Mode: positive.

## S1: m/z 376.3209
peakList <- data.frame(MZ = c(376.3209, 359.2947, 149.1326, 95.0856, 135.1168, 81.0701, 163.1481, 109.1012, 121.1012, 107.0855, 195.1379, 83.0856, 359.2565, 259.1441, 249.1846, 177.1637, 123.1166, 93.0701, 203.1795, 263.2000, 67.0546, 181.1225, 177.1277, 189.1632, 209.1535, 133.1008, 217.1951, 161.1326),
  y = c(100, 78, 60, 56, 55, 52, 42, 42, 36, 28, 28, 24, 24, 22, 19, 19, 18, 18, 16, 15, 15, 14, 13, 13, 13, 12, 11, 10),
  ion = c("C24H42NO2+ precursor", "C24H39O2+", "C11H17+", "C7H11+", "C10H15+", "C6H9+", "C12H19+", "C8H13+", "C9H13+", "C8H11+", "C12H19O2+", "C6H11+", NA, NA, "C16H25O2+", "C13H21+", "C9H15+", "C7H9+", "C15H23+", "C17H27O2+", "C5H7+", "C11H17O2+", "C12H17O+", "C14H21+", "C13H21O2+", "C10H13+", "C16H25+", "C12H17+"))
Best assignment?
Composition C24H42NO2+; not identified further. Class: Steroids and steroid derivatives. RT 307 s.

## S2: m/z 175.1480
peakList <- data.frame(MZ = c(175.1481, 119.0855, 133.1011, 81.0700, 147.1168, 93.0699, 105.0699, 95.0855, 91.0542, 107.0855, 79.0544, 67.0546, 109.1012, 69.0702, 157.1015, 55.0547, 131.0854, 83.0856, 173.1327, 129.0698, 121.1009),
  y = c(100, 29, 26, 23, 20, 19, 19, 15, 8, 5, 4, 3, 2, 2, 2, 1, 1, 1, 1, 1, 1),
  ion = c("C13H19+ precursor", "C9H11+", "C10H13+", "C6H9+", "C11H15+", "C7H9+", "C8H9+", "C7H11+", "C7H7+", "C8H11+", "C6H7+", "C5H7+", "C8H13+", "C5H9+", NA, "C4H7+", "C10H11+", NA, NA, NA, NA))
Identity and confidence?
Composition C13H19+; not identified further. RT 322 s.

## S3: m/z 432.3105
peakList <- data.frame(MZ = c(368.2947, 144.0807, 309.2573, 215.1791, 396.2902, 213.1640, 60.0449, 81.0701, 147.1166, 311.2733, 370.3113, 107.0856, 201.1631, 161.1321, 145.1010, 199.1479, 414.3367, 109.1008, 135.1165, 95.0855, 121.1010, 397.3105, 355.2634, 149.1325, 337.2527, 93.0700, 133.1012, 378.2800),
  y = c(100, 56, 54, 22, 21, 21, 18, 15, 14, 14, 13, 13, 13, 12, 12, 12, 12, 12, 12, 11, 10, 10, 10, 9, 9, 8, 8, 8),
  ion = c("C25H38NO+", "C10H10N+", "C23H33+", "C16H23+", "C26H38NO2+", "C16H21+", "C2H6NO+", "C6H9+", "C11H15+", "C23H35+", "C25H40NO+", "C8H11+", "C15H21+", "C12H17+", "C11H13+", "C15H19+", NA, "C8H13+", "C10H15+", "C7H11+", "C9H13+", NA, "C24H35O2+", "C11H17+", "C24H33O+", "C7H9+", "C10H13+", "C26H36NO+"))
Best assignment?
Composition C26H42NO4+; not identified further. RT 321 s.

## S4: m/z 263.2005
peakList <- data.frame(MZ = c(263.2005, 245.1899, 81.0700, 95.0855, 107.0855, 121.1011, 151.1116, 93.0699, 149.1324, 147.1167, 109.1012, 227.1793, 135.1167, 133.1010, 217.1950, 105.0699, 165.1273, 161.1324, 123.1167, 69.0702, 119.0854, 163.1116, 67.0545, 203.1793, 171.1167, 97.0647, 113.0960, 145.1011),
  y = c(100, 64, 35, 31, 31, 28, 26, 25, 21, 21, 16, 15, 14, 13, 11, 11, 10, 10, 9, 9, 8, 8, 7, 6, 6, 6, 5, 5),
  ion = c("C17H27O2+ precursor", "C17H25O+", "C6H9+", "C7H11+", "C8H11+", "C9H13+", "C10H15O+", "C7H9+", "C11H17+", "C11H15+", "C8H13+", "C17H23+", "C10H15+", "C10H13+", "C16H25+", "C8H9+", "C11H17O+", "C12H17+", "C9H15+", "C5H9+", "C9H11+", "C11H15O+", "C5H7+", "C15H23+", NA, "C6H9O+", "C7H13O+", "C11H13+"))
Which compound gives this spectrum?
Composition C17H27O2+; not identified further. May be an in-source fragment of S1. RT 306 s.

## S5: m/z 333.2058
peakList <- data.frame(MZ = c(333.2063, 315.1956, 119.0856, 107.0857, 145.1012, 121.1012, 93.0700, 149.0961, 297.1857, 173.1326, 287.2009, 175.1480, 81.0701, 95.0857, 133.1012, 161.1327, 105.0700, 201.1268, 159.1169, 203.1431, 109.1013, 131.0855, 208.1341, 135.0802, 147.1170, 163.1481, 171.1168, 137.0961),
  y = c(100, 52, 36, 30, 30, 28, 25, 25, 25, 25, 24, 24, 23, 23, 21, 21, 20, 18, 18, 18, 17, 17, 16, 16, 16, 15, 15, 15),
  ion = c("C20H29O4+ precursor", "C20H27O3+", "C9H11+", "C8H11+", "C11H13+", "C9H13+", "C7H9+", "C10H13O+", "C20H25O2+", "C13H17+", "C19H27O2+", "C13H19+", "C6H9+", "C7H11+", "C10H13+", "C12H17+", "C8H9+", "C14H17O+", "C12H15+", "C14H19O+", "C8H13+", "C10H11+", NA, "C9H11O+", "C11H15+", "C12H19+", "C13H15+", "C9H13O+"))
Identity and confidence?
Composition C20H29O4+; not identified further. RT 305 s.

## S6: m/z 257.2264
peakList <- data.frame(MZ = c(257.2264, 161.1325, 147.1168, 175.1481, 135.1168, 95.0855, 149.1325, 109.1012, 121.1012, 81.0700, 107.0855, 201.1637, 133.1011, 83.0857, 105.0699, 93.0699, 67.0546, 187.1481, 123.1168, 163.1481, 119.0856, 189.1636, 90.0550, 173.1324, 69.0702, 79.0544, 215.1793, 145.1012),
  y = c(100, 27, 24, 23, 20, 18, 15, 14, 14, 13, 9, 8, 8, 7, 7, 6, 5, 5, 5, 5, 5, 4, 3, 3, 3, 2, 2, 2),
  ion = c("C19H29+ precursor", "C12H17+", "C11H15+", "C13H19+", "C10H15+", "C7H11+", "C11H17+", "C8H13+", "C9H13+", "C6H9+", "C8H11+", "C15H21+", "C10H13+", "C6H11+", "C8H9+", "C7H9+", "C5H7+", "C14H19+", "C9H15+", "C12H19+", "C9H11+", "C14H21+", NA, "C13H17+", "C5H9+", "C6H7+", "C16H23+", "C11H13+"))
Identity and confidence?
Composition C19H29+; not identified further. Class: Steroids and steroid derivatives. RT 314 s.

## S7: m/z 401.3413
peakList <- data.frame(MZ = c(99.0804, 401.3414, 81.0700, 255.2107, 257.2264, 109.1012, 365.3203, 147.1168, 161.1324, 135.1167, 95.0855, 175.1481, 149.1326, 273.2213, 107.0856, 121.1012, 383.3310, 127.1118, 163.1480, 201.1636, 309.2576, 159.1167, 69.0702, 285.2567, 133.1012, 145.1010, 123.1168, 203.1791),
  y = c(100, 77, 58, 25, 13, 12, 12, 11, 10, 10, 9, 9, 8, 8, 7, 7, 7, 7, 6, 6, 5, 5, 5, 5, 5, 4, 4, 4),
  ion = c("C6H11O+", "C27H45O2+ precursor", "C6H9+", "C19H27+", "C19H29+", "C8H13+", "C27H41+", "C11H15+", "C12H17+", "C10H15+", "C7H11+", "C13H19+", "C11H17+", "C19H29O+", "C8H11+", "C9H13+", "C27H43O+", "C8H15O+", "C12H19+", "C15H21+", NA, "C12H15+", "C5H9+", NA, "C10H13+", "C11H13+", "C9H15+", "C15H23+"))
Annotation?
Composition C27H45O2+; not identified further. Class: Steroids and steroid derivatives. RT 320 s.

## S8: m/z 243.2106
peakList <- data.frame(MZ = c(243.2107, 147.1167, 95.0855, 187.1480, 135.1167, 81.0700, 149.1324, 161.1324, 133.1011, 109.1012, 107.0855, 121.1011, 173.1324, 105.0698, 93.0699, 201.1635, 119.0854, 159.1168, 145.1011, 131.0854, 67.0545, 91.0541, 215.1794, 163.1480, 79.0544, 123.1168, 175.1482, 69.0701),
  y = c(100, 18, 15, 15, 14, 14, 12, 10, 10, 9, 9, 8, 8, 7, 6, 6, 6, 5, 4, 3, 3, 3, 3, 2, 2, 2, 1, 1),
  ion = c("C18H27+ precursor", "C11H15+", "C7H11+", "C14H19+", "C10H15+", "C6H9+", "C11H17+", "C12H17+", "C10H13+", "C8H13+", "C8H11+", "C9H13+", "C13H17+", "C8H9+", "C7H9+", "C15H21+", "C9H11+", "C12H15+", "C11H13+", "C10H11+", "C5H7+", "C7H7+", "C16H23+", "C12H19+", "C6H7+", "C9H15+", "C13H19+", "C5H9+"))
Which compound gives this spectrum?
Composition C18H27+; not identified further. RT 321 s.

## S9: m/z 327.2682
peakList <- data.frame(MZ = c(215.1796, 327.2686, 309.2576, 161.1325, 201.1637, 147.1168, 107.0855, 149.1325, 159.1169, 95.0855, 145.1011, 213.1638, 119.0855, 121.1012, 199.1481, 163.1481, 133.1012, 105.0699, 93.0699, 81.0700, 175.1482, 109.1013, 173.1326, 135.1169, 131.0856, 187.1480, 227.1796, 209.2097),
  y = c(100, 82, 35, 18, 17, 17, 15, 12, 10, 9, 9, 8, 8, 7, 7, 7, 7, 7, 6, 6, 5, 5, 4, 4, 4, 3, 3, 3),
  ion = c("C16H23+", "C23H35O+ precursor", "C23H33+", "C12H17+", "C15H21+", "C11H15+", "C8H11+", "C11H17+", "C12H15+", "C7H11+", "C11H13+", "C16H21+", "C9H11+", "C9H13+", "C15H19+", "C12H19+", "C10H13+", "C8H9+", "C7H9+", "C6H9+", "C13H19+", "C8H13+", "C13H17+", "C10H15+", NA, NA, NA, NA))
Identity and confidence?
Composition C23H35O+; not identified further. Class: Steroids and steroid derivatives. RT 310 s.
Structure candidates for C23H34O [M+H]+, most likely first: 7% C=C1C=CCC23CCC4C(CCC5CC(O)CCC54C)C2CCC13; 6% C#CC(C)C1CCC2C3CC=C4CC(O)CCC4(C)C3CCC12C; 3% CC1CC(O)CC2CCC3=C4CCC5CCCCC5C4=CCC3C12; 84% other

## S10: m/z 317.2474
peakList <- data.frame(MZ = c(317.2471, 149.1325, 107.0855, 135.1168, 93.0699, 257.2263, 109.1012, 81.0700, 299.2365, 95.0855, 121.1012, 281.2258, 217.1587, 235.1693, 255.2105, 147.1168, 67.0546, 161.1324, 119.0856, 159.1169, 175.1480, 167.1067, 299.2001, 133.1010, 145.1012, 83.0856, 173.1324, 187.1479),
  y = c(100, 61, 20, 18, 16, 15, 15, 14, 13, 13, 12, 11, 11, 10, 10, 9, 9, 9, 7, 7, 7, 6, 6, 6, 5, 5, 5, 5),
  ion = c("C21H33O2+ precursor", "C11H17+", "C8H11+", "C10H15+", "C7H9+", "C19H29+", "C8H13+", "C6H9+", "C21H31O+", "C7H11+", "C9H13+", "C21H29+", "C15H21O+", "C15H23O2+", "C19H27+", "C11H15+", "C5H7+", "C12H17+", "C9H11+", "C12H15+", "C13H19+", "C10H15O2+", NA, "C10H13+", "C11H13+", "C6H11+", "C13H17+", "C14H19+"))
Annotation?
Composition C21H33O2+; not identified further. RT 309 s.

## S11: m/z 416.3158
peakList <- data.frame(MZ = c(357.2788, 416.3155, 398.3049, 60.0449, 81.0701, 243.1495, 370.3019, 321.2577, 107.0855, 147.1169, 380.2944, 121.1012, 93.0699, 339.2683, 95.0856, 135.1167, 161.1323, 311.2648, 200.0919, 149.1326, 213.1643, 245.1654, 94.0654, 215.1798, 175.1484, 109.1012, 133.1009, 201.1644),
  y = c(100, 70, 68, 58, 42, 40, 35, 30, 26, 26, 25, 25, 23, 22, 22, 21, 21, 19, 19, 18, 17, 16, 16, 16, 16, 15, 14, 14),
  ion = c("C24H37O2+", "C26H42NO3+ precursor", "C26H40NO2+", "C2H6NO+", "C6H9+", NA, NA, "C24H33+", "C8H11+", "C11H15+", "C26H38NO+", "C9H13+", "C7H9+", "C24H35O+", "C7H11+", "C10H15+", "C12H17+", NA, NA, "C11H17+", "C16H21+", NA, "C6H8N+", "C16H23+", "C13H19+", "C8H13+", "C10H13+", "C15H21+"))
Which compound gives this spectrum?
Composition C26H42NO3+; not identified further. Class: Steroids and steroid derivatives. RT 318 s.

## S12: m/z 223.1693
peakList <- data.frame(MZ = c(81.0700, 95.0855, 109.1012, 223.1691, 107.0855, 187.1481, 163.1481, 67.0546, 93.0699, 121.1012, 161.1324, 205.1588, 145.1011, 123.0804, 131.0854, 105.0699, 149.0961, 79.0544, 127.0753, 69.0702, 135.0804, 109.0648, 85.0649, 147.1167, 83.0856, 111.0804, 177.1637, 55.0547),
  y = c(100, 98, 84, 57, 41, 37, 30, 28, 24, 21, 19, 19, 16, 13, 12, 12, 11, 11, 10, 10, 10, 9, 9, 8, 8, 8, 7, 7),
  ion = c("C6H9+", "C7H11+", "C8H13+", "C14H23O2+ precursor", "C8H11+", "C14H19+", "C12H19+", "C5H7+", "C7H9+", "C9H13+", "C12H17+", "C14H21O+", "C11H13+", "C8H11O+", NA, "C8H9+", "C10H13O+", "C6H7+", "C7H11O2+", "C5H9+", "C9H11O+", "C7H9O+", "C5H9O+", "C11H15+", "C6H11+", "C7H11O+", "C13H21+", "C4H7+"))
Identity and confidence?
Composition C14H23O2+; not identified further. RT 307 s.

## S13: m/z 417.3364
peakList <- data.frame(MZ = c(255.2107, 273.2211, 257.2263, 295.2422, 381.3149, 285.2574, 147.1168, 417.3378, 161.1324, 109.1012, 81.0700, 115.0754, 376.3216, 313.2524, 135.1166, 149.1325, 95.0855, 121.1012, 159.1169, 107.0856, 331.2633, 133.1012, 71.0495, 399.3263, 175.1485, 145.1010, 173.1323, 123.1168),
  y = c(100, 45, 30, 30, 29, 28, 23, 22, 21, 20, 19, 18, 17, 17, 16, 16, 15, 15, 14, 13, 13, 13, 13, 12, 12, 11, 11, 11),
  ion = c("C19H27+", "C19H29O+", "C19H29+", NA, "C27H41O+", "C21H33+", "C11H15+", "C27H45O3+ precursor", "C12H17+", "C8H13+", "C6H9+", "C6H11O2+", NA, "C22H33O+", "C10H15+", "C11H17+", "C7H11+", "C9H13+", "C12H15+", "C8H11+", "C22H35O2+", "C10H13+", "C4H7O+", "C27H43O2+", "C13H19+", "C11H13+", "C13H17+", "C9H15+"))
What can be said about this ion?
Composition C27H45O3+; not identified further. RT 305 s.
Structure candidates, most likely first: 9% CC1C(CCC(C)(O)CO)OC2CC3C4CCC5CC(O)CCC5(C)C4CCC3(C)C21 as [M+H-H2O]+; 6% CC(C)C(=O)CC1OC2CC3C4CCC5CC(O)CCC5(C)C4CCC3(C)C2C1C as [M+H]+ (in silico); 4% C=C(CO)CCC1OC2CC3C4CCC5CC(O)CCC5(C)C4CCC3(C)C2C1C as [M+H]+; 4% CC(C)C(=O)CC(O)C(C)C1CCC2C3CC=C4CC(O)CCC4(C)C3CCC12C as [M+H]+; 4% CC1CC(O)CC(C(C)C2CCC3C4CC=C5CC(O)CCC5(C)C4CCC23C)O1 as [M+H]+; 73% other

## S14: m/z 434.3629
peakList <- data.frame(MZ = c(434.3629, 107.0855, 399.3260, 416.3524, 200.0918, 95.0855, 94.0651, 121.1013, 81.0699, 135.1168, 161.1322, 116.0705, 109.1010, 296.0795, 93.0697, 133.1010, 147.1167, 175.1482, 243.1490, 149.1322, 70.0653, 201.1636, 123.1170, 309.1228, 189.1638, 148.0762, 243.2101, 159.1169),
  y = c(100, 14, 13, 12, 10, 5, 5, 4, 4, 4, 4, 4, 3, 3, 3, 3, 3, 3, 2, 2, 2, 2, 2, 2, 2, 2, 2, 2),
  ion = c("C27H48NO3+ precursor", "C8H11+", "C27H43O2+", "C27H46NO2+", NA, "C7H11+", "C6H8N+", "C9H13+", "C6H9+", "C10H15+", "C12H17+", "C5H10NO2+", "C8H13+", NA, "C7H9+", "C10H13+", "C11H15+", "C13H19+", NA, "C11H17+", "C4H8N+", "C15H21+", "C9H15+", NA, "C14H21+", "C9H10NO+", "C18H27+", "C12H15+"))
Identity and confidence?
Composition C27H48NO3+; not identified further. RT 312 s.

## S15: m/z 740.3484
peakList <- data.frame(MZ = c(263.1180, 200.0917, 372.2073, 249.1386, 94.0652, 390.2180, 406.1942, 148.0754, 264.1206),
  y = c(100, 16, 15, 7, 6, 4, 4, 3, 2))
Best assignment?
No annotation. RT 315 s.

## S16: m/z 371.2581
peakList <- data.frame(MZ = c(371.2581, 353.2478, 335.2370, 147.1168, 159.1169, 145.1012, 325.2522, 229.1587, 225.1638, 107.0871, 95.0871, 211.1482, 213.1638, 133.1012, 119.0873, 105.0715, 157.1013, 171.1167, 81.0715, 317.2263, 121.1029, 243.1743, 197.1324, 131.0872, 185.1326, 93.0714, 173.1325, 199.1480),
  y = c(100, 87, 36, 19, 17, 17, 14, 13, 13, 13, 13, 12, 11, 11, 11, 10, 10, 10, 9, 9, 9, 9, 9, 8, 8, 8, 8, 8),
  ion = c("C24H35O3+ precursor", "C24H33O2+", "C24H31O+", "C11H15+", "C12H15+", "C11H13+", "C23H33O+", "C16H21O+", "C17H21+", NA, NA, "C16H19+", "C16H21+", "C10H13+", NA, NA, "C12H13+", "C13H15+", NA, "C24H29+", NA, "C17H23O+", "C15H17+", NA, "C14H17+", NA, "C13H17+", "C15H19+"))
Identity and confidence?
Composition C24H35O3+; not identified further. Class: Steroids and steroid derivatives. Possibly formed in the source. RT 310 s.

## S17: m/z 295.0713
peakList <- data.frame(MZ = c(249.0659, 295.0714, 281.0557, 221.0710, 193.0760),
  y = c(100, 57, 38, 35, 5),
  ion = c("C15H9N2O2+", "C16H11N2O4+ precursor", "C15H9N2O4+", "C14H9N2O+", "C13H9N2+"))
Annotation?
Composition C16H11N2O4+; not identified further. RT 308 s.

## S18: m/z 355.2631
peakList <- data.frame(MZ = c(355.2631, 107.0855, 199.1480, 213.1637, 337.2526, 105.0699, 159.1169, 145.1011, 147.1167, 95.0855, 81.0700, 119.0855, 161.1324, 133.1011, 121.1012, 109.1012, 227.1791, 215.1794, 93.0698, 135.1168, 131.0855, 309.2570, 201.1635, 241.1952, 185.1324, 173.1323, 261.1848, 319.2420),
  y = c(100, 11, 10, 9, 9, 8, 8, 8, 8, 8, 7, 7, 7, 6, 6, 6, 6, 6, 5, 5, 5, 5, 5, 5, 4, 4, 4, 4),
  ion = c("C24H35O2+ precursor", "C8H11+", "C15H19+", "C16H21+", "C24H33O+", "C8H9+", "C12H15+", "C11H13+", "C11H15+", "C7H11+", "C6H9+", "C9H11+", "C12H17+", "C10H13+", "C9H13+", "C8H13+", "C17H23+", "C16H23+", "C7H9+", "C10H15+", "C10H11+", "C23H33+", "C15H21+", "C18H25+", "C14H17+", "C13H17+", "C17H25O2+", "C24H31+"))
Identity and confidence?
Composition C24H35O2+; not identified further. Class: Steroids and steroid derivatives. RT 309 s.

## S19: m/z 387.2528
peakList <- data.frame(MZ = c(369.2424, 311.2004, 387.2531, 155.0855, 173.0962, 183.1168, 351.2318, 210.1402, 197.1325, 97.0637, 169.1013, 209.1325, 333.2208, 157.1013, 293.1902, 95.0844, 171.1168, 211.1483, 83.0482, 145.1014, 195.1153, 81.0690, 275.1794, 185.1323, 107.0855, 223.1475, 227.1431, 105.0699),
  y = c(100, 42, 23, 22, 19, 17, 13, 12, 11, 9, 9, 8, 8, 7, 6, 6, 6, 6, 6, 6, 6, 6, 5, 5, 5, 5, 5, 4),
  ion = c("C24H33O3+", "C21H27O2+", "C24H35O4+ precursor", "C12H11+", "C12H13O+", "C14H15+", "C24H31O2+", "C16H18+•", "C15H17+", NA, "C13H13+", "C16H17+", "C24H29O+", "C12H13+", "C21H25O+", NA, "C13H15+", "C16H19+", "C5H7O+", "C11H13+", NA, "C6H9+", "C21H23+", "C14H17+", "C8H11+", "C17H19+", "C16H19O+", "C8H9+"))
Identity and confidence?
Composition C24H35O4+; not identified further. RT 308 s.
Structure candidates, most likely first: 30% 12alpha-hydroxy-3-oxochola-4,6-dien-24-oate, CC(CCC(=O)O)C1CCC2C3C=CC4=CC(=O)CCC4(C)C3CC(O)C12C as [M+H]+; 5% 7alpha,12alpha-dihydroxy-3-oxochol-4-en-24-oate, CC(CCC(=O)O)C1CCC2C3C(O)CC4=CC(=O)CCC4(C)C3CC(O)C12C as [M+H-H2O]+; 65% other

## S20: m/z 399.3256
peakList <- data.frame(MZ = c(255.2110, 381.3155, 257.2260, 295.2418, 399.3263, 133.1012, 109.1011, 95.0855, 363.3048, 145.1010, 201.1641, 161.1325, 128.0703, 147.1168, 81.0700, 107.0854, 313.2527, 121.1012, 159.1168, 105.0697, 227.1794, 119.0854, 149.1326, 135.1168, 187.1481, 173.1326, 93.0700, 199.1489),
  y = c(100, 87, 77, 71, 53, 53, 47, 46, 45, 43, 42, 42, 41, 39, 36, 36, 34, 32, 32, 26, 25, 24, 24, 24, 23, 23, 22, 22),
  ion = c("C19H27+", "C27H41O+", "C19H29+", "C22H31+", "C27H43O2+ precursor", "C10H13+", "C8H13+", "C7H11+", "C27H39+", "C11H13+", "C15H21+", "C12H17+", NA, "C11H15+", "C6H9+", "C8H11+", "C22H33O+", "C9H13+", "C12H15+", "C8H9+", "C17H23+", "C9H11+", "C11H17+", "C10H15+", "C14H19+", "C13H17+", "C7H9+", "C15H19+"))
Which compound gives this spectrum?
Composition C27H43O2+; not identified further. Class: Steroids and steroid derivatives. RT 306 s.

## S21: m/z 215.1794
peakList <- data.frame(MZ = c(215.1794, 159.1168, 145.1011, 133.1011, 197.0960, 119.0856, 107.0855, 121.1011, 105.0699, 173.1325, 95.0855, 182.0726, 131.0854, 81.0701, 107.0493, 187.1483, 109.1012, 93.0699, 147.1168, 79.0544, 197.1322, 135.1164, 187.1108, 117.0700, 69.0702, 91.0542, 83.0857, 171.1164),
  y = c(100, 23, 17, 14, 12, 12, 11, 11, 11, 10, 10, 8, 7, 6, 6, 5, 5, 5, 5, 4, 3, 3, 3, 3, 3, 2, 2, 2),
  ion = c("C16H23+ precursor", "C12H15+", "C11H13+", "C10H13+", NA, "C9H11+", "C8H11+", "C9H13+", "C8H9+", "C13H17+", "C7H11+", NA, "C10H11+", "C6H9+", NA, "C14H19+", "C8H13+", "C7H9+", "C11H15+", "C6H7+", NA, "C10H15+", NA, "C9H9+", "C5H9+", "C7H7+", "C6H11+", "C13H15+"))
Annotation?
Composition C16H23+; not identified further. RT 316 s.

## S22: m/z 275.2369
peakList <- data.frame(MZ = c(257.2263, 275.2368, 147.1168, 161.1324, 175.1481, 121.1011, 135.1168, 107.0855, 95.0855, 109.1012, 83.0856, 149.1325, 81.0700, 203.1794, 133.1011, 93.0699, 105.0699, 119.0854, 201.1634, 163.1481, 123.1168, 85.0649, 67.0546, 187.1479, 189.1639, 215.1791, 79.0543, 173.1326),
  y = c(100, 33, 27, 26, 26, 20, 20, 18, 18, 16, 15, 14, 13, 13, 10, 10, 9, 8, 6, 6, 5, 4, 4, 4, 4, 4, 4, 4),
  ion = c("C19H29+", "C19H31O+ precursor", "C11H15+", "C12H17+", "C13H19+", "C9H13+", "C10H15+", "C8H11+", "C7H11+", "C8H13+", "C6H11+", "C11H17+", "C6H9+", "C15H23+", "C10H13+", "C7H9+", "C8H9+", "C9H11+", "C15H21+", "C12H19+", "C9H15+", "C5H9O+", "C5H7+", "C14H19+", "C14H21+", "C16H23+", NA, NA))
What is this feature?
Composition C19H31O+; not identified further. RT 315 s.

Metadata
Source given for the study: environmental samples
Instrument: Q Exactive
Method: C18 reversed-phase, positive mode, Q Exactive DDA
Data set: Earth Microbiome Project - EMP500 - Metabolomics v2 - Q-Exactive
